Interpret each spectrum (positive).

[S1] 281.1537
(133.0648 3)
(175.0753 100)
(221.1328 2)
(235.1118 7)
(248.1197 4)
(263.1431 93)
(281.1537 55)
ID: Ion C19H21O2+, likely [M+H]+ of C19H20O2; structure open. tR 622 s.
Fragment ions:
- 175.0753: C11H11O2+
- 235.1118: C17H15O+ loss of C2H6O
- 263.1431: C19H19O+ loss of H2O
- 281.1537: C19H21O2+ (precursor)

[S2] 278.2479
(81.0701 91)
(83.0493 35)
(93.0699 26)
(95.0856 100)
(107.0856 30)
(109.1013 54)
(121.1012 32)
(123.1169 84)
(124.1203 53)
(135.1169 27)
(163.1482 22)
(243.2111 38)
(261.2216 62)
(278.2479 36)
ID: Ion formula C18H32NO+; adduct and structure open. tR 619 s.
Fragment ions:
- 81.0701: C6H9+
- 83.0493: C5H7O+
- 93.0699: C7H9+
- 95.0856: C7H11+
- 107.0856: C8H11+
- 109.1013: C8H13+
- 121.1012: C9H13+
- 123.1169: C9H15+
- 135.1169: C10H15+
- 163.1482: C12H19+
- 243.2111: C18H27+ loss of H2O + NH3
- 261.2216: C18H29O+ loss of NH3
- 278.2479: C18H32NO+ (precursor)

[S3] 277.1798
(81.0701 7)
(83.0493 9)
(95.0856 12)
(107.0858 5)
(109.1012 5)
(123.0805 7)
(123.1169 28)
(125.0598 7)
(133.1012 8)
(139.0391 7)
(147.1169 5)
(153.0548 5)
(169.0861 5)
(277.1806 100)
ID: Ion formula C17H25O3+; adduct and structure open. tR 621 s.
Fragment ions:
- 81.0701: C6H9+
- 83.0493: C5H7O+
- 95.0856: C7H11+
- 107.0858: C8H11+
- 109.1012: C8H13+
- 123.0805: C8H11O+
- 123.1169: C9H15+
- 125.0598: C7H9O2+
- 133.1012: C10H13+
- 139.0391: C7H7O3+
- 147.1169: C11H15+
- 153.0548: C8H9O3+
- 169.0861: C9H13O3+
- 277.1806: C17H25O3+ (precursor)

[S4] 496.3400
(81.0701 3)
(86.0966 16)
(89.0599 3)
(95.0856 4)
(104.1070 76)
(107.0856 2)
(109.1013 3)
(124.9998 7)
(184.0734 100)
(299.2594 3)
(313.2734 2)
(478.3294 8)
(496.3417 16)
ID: lysophosphatidylcholine; LPC 16:0; C24H50NO7P; [M+H]+. tR 622 s.
Fragment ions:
- 86.0966: C5H12N+
- 104.1070: C5H14NO+
- 124.9998: C2H6O4P+
- 184.0734: C5H15NO4P+
- 478.3294: C24H49NO6P+ loss of H2O
- 496.3417: C24H51NO7P+ (precursor)

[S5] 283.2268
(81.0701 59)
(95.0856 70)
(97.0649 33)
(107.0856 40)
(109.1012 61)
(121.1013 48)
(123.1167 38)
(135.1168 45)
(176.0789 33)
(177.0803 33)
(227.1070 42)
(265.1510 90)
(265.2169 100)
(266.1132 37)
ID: Ion formula C17H31O3+; adduct and structure open. tR 623 s.
Fragment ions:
- 81.0701: C6H9+
- 95.0856: C7H11+
- 97.0649: C6H9O+
- 107.0856: C8H11+
- 109.1012: C8H13+
- 121.1013: C9H13+
- 123.1167: C9H15+
- 135.1168: C10H15+
- 265.2169: C17H29O2+ loss of H2O

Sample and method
Source given for the study: environmental samples
Mass spectrometer: Q Exactive
Study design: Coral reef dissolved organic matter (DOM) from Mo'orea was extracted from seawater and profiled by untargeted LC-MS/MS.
Material: seawater DOM (PPL extract)
Setting: coral reef, Mo'orea
Method: Q Exactive LC-MS/MS, PPL extract
Dataset: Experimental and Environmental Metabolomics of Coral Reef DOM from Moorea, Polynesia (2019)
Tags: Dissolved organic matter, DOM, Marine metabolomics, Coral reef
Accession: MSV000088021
